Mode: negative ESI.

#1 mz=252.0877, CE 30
**dominant, >70%** 88.039 [C3H6NO2- (loss of C9H8O3)]
**major, 30-70%** 252.088 [C12H14NO5- precursor]
**minor, 10-30%** 146.044 [C5H8NO4- (loss of C7H6O)], 208.097 [C11H14NO3- (loss of CO2)], 119.049 [C8H7O- (loss of C4H7NO4)], 102.054 [C4H8NO2- (loss of C8H6O3)]
**trace, <10%** 124.006, 180.066 [C9H10NO3- (loss of C3H4O2)], 136.075 [C8H10NO- (loss of C4H4O4)], 107.049 [C7H7O- (loss of C5H7NO4)], 163.039 [C9H7O3- (loss of C3H7NO2)], 145.186, 51.043
ID: [M-H]-, C12H15NO5, CC(O)C(O)=NC(Cc1ccc(O)cc1)C(=O)O, N-Lactoyl-tyrosine (N-Lac-Tyr) [level 2]. Compound class: Organic acids and derivatives > Carboxylic acids and derivatives. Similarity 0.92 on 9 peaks. Eluted at 326 s.

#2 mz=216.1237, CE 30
**dominant, >70%** 74.023 [C2H4NO2- (loss of C8H14O2)]
**major, 30-70%** 116.034 [C4H6NO3- (loss of C6H12O)]
**minor, 10-30%** 177.902
**trace, <10%** 72.044 [C3H6NO- (loss of C7H12O3)], 178.903, 115.919, 216.123 [C10H18NO4- precursor], 148.949
ID: C10H18NO4-; most likely C10H19NO4 as [M-H]-. No structure assigned. Likely class: Carboxylic acids and derivatives. Eluted at 458 s.
Ranked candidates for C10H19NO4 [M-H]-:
  2-(3-hydroxyoctanoylamino)acetic acid, CCCCCC(O)CC(=O)NCC(=O)O (in silico) 0.15
  other 0.85

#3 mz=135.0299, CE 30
**dominant, >70%** 135.030 [C5H3N4O- precursor]
**major, 30-70%** 92.024 [C4H2N3- (loss of HNCO)]
**trace, <10%** 93.027, 99.924
ID: Composition C5H3N4O-; not identified further. Likely class: Imidazopyrimidines. Eluted at 131 s.

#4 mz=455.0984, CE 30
**dominant, >70%** 96.968 [H2O4P- dihydrogen phosphate]
**major, 30-70%** 78.957 [O3P- metaphosphate]
**trace, <10%** 213.018, 255.089 [C11H16N2O3P-], 199.001, 241.073, 138.979
ID: flavin mononucleotide, C17H21N4O9P, [M-H]-, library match (level 2). SMILES Cc1cc2nc3c(=O)[nH]c(=O)nc-3n(CC(O)C(O)C(O)COP(=O)(O)O)c2cc1C. Compound class: Nucleosides, nucleotides, and analogues > Flavin nucleotides. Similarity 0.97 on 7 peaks. Eluted at 392 s.

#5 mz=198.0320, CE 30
**dominant, >70%** 181.005 [C9H6ClO2- (loss of NH3)]
**major, 30-70%** 72.008 [C2H2NO2- (loss of C7H7Cl)], 198.032 [C9H9ClNO2- precursor]
**minor, 10-30%** 125.015 [C7H6Cl- (loss of C2H3NO2)], 137.015 [C8H6Cl- (loss of CH3NO2)], 162.055 [C9H8NO2- (loss of HCl)]
**trace, <10%** 182.008, 116.049 [C8H6N- (loss of CH3ClO2)], 118.065
ID: Composition C9H9ClNO2-; not identified further. Likely class: Carboxylic acids and derivatives. Eluted at 386 s.

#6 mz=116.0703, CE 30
**dominant, >70%** 116.070 [C5H10NO2- precursor]
**major, 30-70%** 73.028 [C3H5O2- (loss of C2H5N)]
**minor, 10-30%** 99.924, 98.023, 72.044 [C3H6NO- (loss of C2H4O)]
**trace, <10%** 59.012 [C2H3O2- (loss of C3H7N)], 99.007, 74.023 [C2H4NO2- (loss of C3H6)], 71.049 [C4H7O- (loss of CH3NO)], 88.039, 70.028
ID: C5H10NO2-; most likely C5H11NO2 as [M-H]-. No structure assigned. Likely class: Carboxylic acids and derivatives. Eluted at 383 s.
Ranked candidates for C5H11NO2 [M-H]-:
  VALINE, CC(C)C(N)C(=O)O 0.10
  other 0.90

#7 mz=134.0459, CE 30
**dominant, >70%** 92.024 [C4H2N3- (loss of CH2N2)], 134.046 [C5H4N5- precursor]
**minor, 10-30%** 104.985
**trace, <10%** 107.035 [C4H3N4- (loss of HCN)], 115.919, 76.989, 116.920, 99.924
ID: Composition C5H4N5-; not identified further. Eluted at 139 s.

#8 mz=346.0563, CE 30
**dominant, >70%** 78.958 [O3P-]
**major, 30-70%** 96.968 [H2O4P-]
**minor, 10-30%** 346.057, 134.046
**trace, <10%** 211.001, 150.979, 169.219
ID: [M-H]- of adenosine 5'-monophosphate (C10H14N5O7P); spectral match. Nc1ncnc2c1ncn2C1OC(COP(=O)(O)O)C(O)C1O The spectrum does not separate it from 2'-Deoxyguanosine 5'-monophosphate (Nc1nc(=O)c2ncn(C3CC(O)C(COP(=O)(O)O)O3)c2[nH]1). Compound class: Nucleosides, nucleotides, and analogues > Purine nucleotides. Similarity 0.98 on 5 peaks. Eluted at 132 s.

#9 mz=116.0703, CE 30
**dominant, >70%** 116.070 [C5H10NO2- precursor]
**major, 30-70%** 73.028 [C3H5O2- (loss of C2H5N)]
**minor, 10-30%** 99.924, 98.023, 72.044 [C3H6NO- (loss of C2H4O)]
**trace, <10%** 59.012 [C2H3O2- (loss of C3H7N)], 99.008, 74.023 [C2H4NO2- (loss of C3H6)], 71.049 [C4H7O- (loss of CH3NO)], 88.039 [C3H6NO2- (loss of C2H4)], 70.028, 102.987, 71.012
ID: C5H10NO2-; most likely C5H11NO2 as [M-H]-. No structure assigned. Likely class: Carboxylic acids and derivatives. Eluted at 360 s.
Ranked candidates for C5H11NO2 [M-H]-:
  VALINE, CC(C)C(N)C(=O)O 0.10
  other 0.90

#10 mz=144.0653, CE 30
**dominant, >70%** 74.023 [C2H4NO2- (loss of C4H6O)], 144.065 [C6H10NO3- precursor]
**major, 30-70%** 99.924, 115.919
**minor, 10-30%** 101.059 [C5H9O2- (loss of HNCO)], 100.076 [C5H10NO- (loss of CO2)], 127.038 [C6H7O3- (loss of NH3)], 57.033 [C3H5O- (loss of C3H5NO2)], 83.049 [C5H7O- (loss of CH3NO2)], 59.012 [C2H3O2- (loss of C4H7NO)], 100.924, 99.044 [C5H7O2- (loss of CH3NO)], 100.021
**trace, <10%** 100.039 [C4H6NO2- (loss of C2H4O)]
ID: Composition C6H10NO3-; not identified further. Eluted at 128 s.
Ranked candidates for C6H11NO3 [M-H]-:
  Allysine, NC(CCCC=O)C(=O)O 0.26
  5-oxo-leucine, CC(C=O)CC(N)C(=O)O 0.05
  other 0.69

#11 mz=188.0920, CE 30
**dominant, >70%** 188.092 [C8H14NO4- precursor], 74.023 [C2H4NO2- (loss of C6H10O2)]
**major, 30-70%** 125.096, 116.034 [C4H6NO3- (loss of C4H8O)]
**minor, 10-30%** 144.102 [C7H14NO2- (loss of CO2)], 73.028 [C3H5O2- (loss of C5H9NO2)]
**trace, <10%** 99.924, 103.038 [C4H7O3- (loss of C4H7NO)], 59.012 [C2H3O2- (loss of C6H11NO2)], 72.044 [C3H6NO- (loss of C5H8O3)], 144.045
ID: Composition C8H14NO4-; not identified further. Likely class: Carboxylic acids and derivatives. Eluted at 318 s.

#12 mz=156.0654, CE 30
**dominant, >70%** 156.066 [C7H10NO3- precursor]
**major, 30-70%** 74.023 [C2H4NO2- (loss of C5H6O)]
**minor, 10-30%** 114.054 [C5H8NO2- (loss of C2H2O)], 112.075 [C6H10NO- (loss of CO2)], 113.059 [C6H9O2- (loss of HNCO)]
**trace, <10%** 118.037, 96.044 [C5H6NO- (loss of C2H4O2)], 112.038 [C5H6NO2- (loss of C2H4O)], 113.071
ID: Best ion formula, uncertain: C7H10NO3-. Eluted at 296 s.

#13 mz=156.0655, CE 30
**dominant, >70%** 156.065 [C7H10NO3- precursor]
**minor, 10-30%** 112.075 [C6H10NO- (loss of CO2)], 74.023 [C2H4NO2- (loss of C5H6O)], 114.054 [C5H8NO2- (loss of C2H2O)]
**trace, <10%** 113.059 [C6H9O2- (loss of HNCO)], 128.034 [C5H6NO3- (loss of C2H4)], 96.007 [C4H2NO2- (loss of C3H8O)], 112.039 [C5H6NO2- (loss of C2H4O)], 92.975, 121.001, 148.812, 66.981
ID: Best ion formula, uncertain: C7H10NO3-. Eluted at 273 s.
Ranked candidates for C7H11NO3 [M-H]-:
  CC(C)=CC(=O)NCC(=O)O 0.13
  Tiglylglycine, CC=C(C)C(=O)NCC(=O)O 0.08
  other 0.79

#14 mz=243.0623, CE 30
**dominant, >70%** 153.029 [C6H5N2O3- (loss of C3H6O3)]
**minor, 10-30%** 110.023 [C5H4NO2- (loss of C4H7NO4)], 216.072, 109.039, 140.034 [C6H6NO3- (loss of C3H5NO3)], 183.040 [C7H7N2O4- (loss of C2H4O2)]
**trace, <10%** 243.062 [C9H11N2O6- precursor], 139.032, 200.056, 111.019 [C4H3N2O2- (loss of C5H8O4)], 128.034, 152.034, 82.028, 100.039
ID: [M-H]- of C9H12N2O6. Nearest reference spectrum Pseudouridine, O=c1[nH]cc(C2OC(CO)C(O)C2O)c(=O)[nH]1; the fit is partial, so an isomer is as likely. Belongs to Nucleosides, nucleotides, and analogues > Nucleoside and nucleotide analogues. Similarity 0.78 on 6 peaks. Eluted at 124 s.

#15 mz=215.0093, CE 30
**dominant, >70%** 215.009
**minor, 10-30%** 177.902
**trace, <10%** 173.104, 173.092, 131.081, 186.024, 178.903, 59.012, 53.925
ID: No confident match or formula. Eluted at 120 s.

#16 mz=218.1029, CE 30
**dominant, >70%** 88.039 [C3H6NO2- (loss of C6H10O3)]
**major, 30-70%** 146.081 [C6H12NO3- (loss of C3H4O2)]
**minor, 10-30%** 218.103 [C9H16NO5- precursor]
**trace, <10%** 71.012 [C3H3O2- (loss of C6H13NO3)], 71.049
ID: Composition C9H16NO5-; not identified further. Likely class: Organooxygen compounds. Eluted at 124 s.

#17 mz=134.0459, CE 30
**dominant, >70%** 134.046 [C5H4N5- precursor], 92.024 [C4H2N3- (loss of CH2N2)]
**minor, 10-30%** 104.985
**trace, <10%** 107.035 [C4H3N4- (loss of HCN)], 99.924, 115.919, 115.002
ID: Composition C5H4N5-; not identified further. Eluted at 162 s.

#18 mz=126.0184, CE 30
**dominant, >70%** 126.019 [C5H4NO3- precursor]
**minor, 10-30%** 98.023 [C4H4NO2- (loss of CO)], 53.002 [C3HO- (loss of C2H3NO2)]
**trace, <10%** 83.049, 55.028, 81.033, 98.005, 72.008 [C2H2NO2- (loss of C3H2O)], 99.007 [C4H3O3- (loss of HCN)], 97.028, 56.979, 65.997 [C3NO- (loss of C2H4O2)], 53.966, 55.017 [C3H3O- (loss of C2HNO2)]
ID: Composition C5H4NO3-; not identified further. Eluted at 625 s.

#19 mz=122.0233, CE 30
**dominant, >70%** 122.023 [C6H4NO2- precursor]
**major, 30-70%** 94.028 [C5H4NO- (loss of CO)]
**trace, <10%** 95.012 [C5H3O2- (loss of HCN)], 66.033 [C4H4N- (loss of C2O2)], 94.979, 94.955
ID: C6H4NO2-; most likely C6H5NO2 as [M-H]-. No structure assigned. Eluted at 128 s.

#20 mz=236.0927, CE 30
**dominant, >70%** 88.039 [C3H6NO2- (loss of C9H8O2)]
**major, 30-70%** 236.092 [C12H14NO4- precursor]
**minor, 10-30%** 61.987, 147.044 [C9H7O2- (loss of C3H7NO2)]
**trace, <10%** 164.070
ID: Composition C12H14NO4-; not identified further. Likely class: Carboxylic acids and derivatives. Eluted at 407 s.

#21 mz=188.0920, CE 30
**dominant, >70%** 188.092 [C8H14NO4- precursor]
**major, 30-70%** 142.086 [C7H12NO2- (loss of CH2O2)]
**trace, <10%** 114.091 [C6H12NO- (loss of C2H2O3)], 116.070 [C5H10NO2- (loss of C3H4O2)], 125.096, 143.090, 100.075 [C5H10NO- (loss of C3H4O3)], 146.081 [C6H12NO3- (loss of C2H2O)], 58.028 [C2H4NO- (loss of C6H10O3)], 126.099, 142.982, 160.008
ID: Composition C8H14NO4-; not identified further. Eluted at 123 s.

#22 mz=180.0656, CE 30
**dominant, >70%** 180.066 [C9H10NO3- precursor]
**major, 30-70%** 163.039 [C9H7O3- (loss of NH3)]
**minor, 10-30%** 119.049 [C8H7O- (loss of CH3NO2)], 72.008 [C2H2NO2- (loss of C7H8O)], 93.033 [C6H5O- (loss of C3H5NO2)]
**trace, <10%** 164.042, 74.023 [C2H4NO2- glycinate], 106.041, 136.076 [C8H10NO- (loss of CO2)], 162.055 [C9H8NO2- (loss of H2O)], 120.052
ID: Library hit: Tyrosine; C9H11NO3; [M-H]-; NC(Cc1ccc(O)cc1)C(=O)O. (Organic acids and derivatives > Carboxylic acids and derivatives). Eluted at 125 s.

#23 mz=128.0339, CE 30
**dominant, >70%** 128.034 [C5H6NO3- precursor]
**trace, <10%** 85.028 [C4H5O2- (loss of HNCO)], 82.028 [C4H4NO- (loss of CH2O2)], 84.044 [C4H6NO- (loss of CO2)], 57.033 [C3H5O- (loss of C2HNO2)], 101.023 [C4H5O3- (loss of HCN)], 84.941
ID: Composition C5H6NO3-; not identified further. Eluted at 125 s.

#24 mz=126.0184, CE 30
**dominant, >70%** 126.018 [C5H4NO3- precursor]
**major, 30-70%** 98.024 [C4H4NO2- (loss of CO)]
**minor, 10-30%** 53.002 [C3HO- (loss of C2H3NO2)]
**trace, <10%** 55.017 [C3H3O- (loss of C2HNO2)], 65.997 [C3NO- (loss of C2H4O2)], 83.049, 72.007 [C2H2NO2- (loss of C3H2O)], 56.979, 81.033, 55.029, 85.029, 59.012 [C2H3O2- (loss of C3HNO)], 85.003, 70.028 [C3H4NO- (loss of C2O2)]
ID: Composition C5H4NO3-; not identified further. Eluted at 726 s.

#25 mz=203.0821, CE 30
**dominant, >70%** 203.082 [C11H11N2O2- precursor], 116.049 [C8H6N- (loss of C3H5NO2)]
**major, 30-70%** 72.008 [C2H2NO2- (loss of C9H9N)]
**minor, 10-30%** 159.092 [C10H11N2- (loss of CO2)], 74.023 [C2H4NO2- glycinate], 142.065 [C10H8N- (loss of CH3NO2)], 158.118
**trace, <10%** 130.086, 186.056 [C11H8NO2- (loss of NH3)], 117.052, 177.116, 159.121
ID: C11H12N2O2, seen as [M-H]-. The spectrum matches Tryptophan, NC(Cc1c[nH]c2ccccc12)C(=O)O (MSI level 2). (Indoles and derivatives). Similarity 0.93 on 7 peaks. Eluted at 376 s.

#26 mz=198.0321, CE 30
**dominant, >70%** 181.005 [C9H6ClO2- (loss of NH3)]
**major, 30-70%** 72.007 [C2H2NO2- (loss of C7H7Cl)], 198.032 [C9H9ClNO2- precursor]
**minor, 10-30%** 125.015 [C7H6Cl- (loss of C2H3NO2)], 162.055 [C9H8NO2- (loss of HCl)]
**trace, <10%** 96.958, 162.838, 137.015 [C8H6Cl- (loss of CH3NO2)], 154.085, 155.106, 179.020, 151.059, 137.095, 61.986
ID: Composition C9H9ClNO2-; not identified further. Likely class: Carboxylic acids and derivatives. Eluted at 408 s.

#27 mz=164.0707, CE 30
**dominant, >70%** 147.044 [C9H7O2- (loss of NH3)], 164.071 [C9H10NO2- precursor]
**minor, 10-30%** 75.007, 72.008 [C2H2NO2- (loss of C7H8)], 121.028 [C7H5O2- (loss of C2H5N)]
**trace, <10%** 129.018, 148.047, 119.049 [C8H7O- (loss of CH3NO)], 120.045, 59.012, 85.028
ID: Formula C9H11NO2, ion [M-H]-. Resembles Phenylalanine (NC(Cc1ccccc1)C(=O)O) but not peak for peak; possibly an isomer. Compound class: Carboxylic acids and derivatives. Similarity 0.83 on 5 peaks. Eluted at 577 s.

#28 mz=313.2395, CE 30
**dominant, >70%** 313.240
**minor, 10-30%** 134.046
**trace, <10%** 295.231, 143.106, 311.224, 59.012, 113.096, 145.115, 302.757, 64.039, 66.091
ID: No annotation. Eluted at 759 s.

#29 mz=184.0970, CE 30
**dominant, >70%** 140.107 [C8H14NO- (loss of CO2)]
**major, 30-70%** 184.097 [C9H14NO3- precursor], 122.096 [C8H12N- (loss of CH2O3)]
**minor, 10-30%** 84.080 [C5H10N- (loss of C4H4O3)], 141.091 [C8H13O2- (loss of HNCO)], 82.064 [C5H8N- (loss of C4H6O3)], 140.070 [C7H10NO2- (loss of C2H4O)], 57.033 [C3H5O- (loss of C6H9NO2)]
**trace, <10%** 124.009, 172.839, 139.066, 85.865
ID: Composition C9H14NO3-; not identified further. Eluted at 380 s.

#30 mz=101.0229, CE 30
**dominant, >70%** 57.033 [C3H5O- (loss of CO2)], 101.023 [C4H5O3- precursor]
**major, 30-70%** 73.028 [C3H5O2- (loss of CO)]
**minor, 10-30%** 59.012 [C2H3O2- (loss of C2H2O)], 71.012 [C3H3O2- (loss of CH2O)]
**trace, <10%** 55.017 [C3H3O- (loss of CH2O2)], 72.991 [C2HO3- (loss of C2H4)], 58.004, 83.012
ID: Composition C4H5O3-; not identified further. Eluted at 136 s.

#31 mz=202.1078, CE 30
**dominant, >70%** 202.108 [C9H16NO4- precursor]
**major, 30-70%** 158.117 [C8H16NO2- (loss of CO2)]
**minor, 10-30%** 130.086 [C6H12NO2- (loss of C3H4O2)]
**trace, <10%** 139.112, 140.107 [C8H14NO- (loss of CH2O3)], 114.091 [C6H12NO- (loss of C3H4O3)], 59.012 [C2H3O2- (loss of C7H13NO2)], 116.927, 74.023 [C2H4NO2- (loss of C7H12O2)], 159.122, 183.102, 193.895, 184.099, 111.936
ID: C9H16NO4-; most likely C9H17NO4 as [M-H]-. No structure assigned. Likely class: Carboxylic acids and derivatives. Eluted at 372 s.
Ranked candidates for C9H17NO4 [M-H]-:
  N-Lactoyl-leucine (N-Lac-Leu), CC(C)CC(NC(=O)C(C)O)C(=O)O 0.24
  N-Lactoyl-isoleucine (N-Lac-Ile), CCC(C)C(NC(=O)C(C)O)C(=O)O (in silico) 0.04
  other 0.72

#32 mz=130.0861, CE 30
**dominant, >70%** 130.086 [C6H12NO2- precursor]
**trace, <10%** 88.039 [C3H6NO2- (loss of C3H6)], 73.028 [C3H5O2- (loss of C3H7N)], 85.028 [C4H5O2- (loss of C2H7N)], 87.044 [C4H7O2- (loss of C2H5N)], 61.987, 86.060 [C4H8NO- (loss of C2H4O)], 102.987, 101.023, 112.039, 71.012 [C3H3O2- (loss of C3H9N)], 75.007, 113.023, 59.012 [C2H3O2- (loss of C4H9N)]
ID: Composition C6H12NO2-; not identified further. Likely class: Carboxylic acids and derivatives. Eluted at 550 s.

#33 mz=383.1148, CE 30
**dominant, >70%** 134.046
**trace, <10%** 188.038 [C7H10NO3S- (loss of C7H9N5O2)], 86.989 [C3H3OS-], 267.074, 135.049, 337.046
ID: S-adenosylhomocysteine, C14H20N6O5S, [M-H]-, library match (level 2). SMILES c12ncn(C3OC(CSCCC(N)C(=O)O)C(O)C3O)c1ncnc2N. (5-deoxyribonucleosides). Eluted at 308 s.

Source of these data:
Species: Mus musculus
Acquired on: Thermo Q Exactive Orbitrap
Sample metadata: treatment: sham surgery; material: kidney; method: negative mode; time: day 21 after surgery; strain: C57BL/6
Title: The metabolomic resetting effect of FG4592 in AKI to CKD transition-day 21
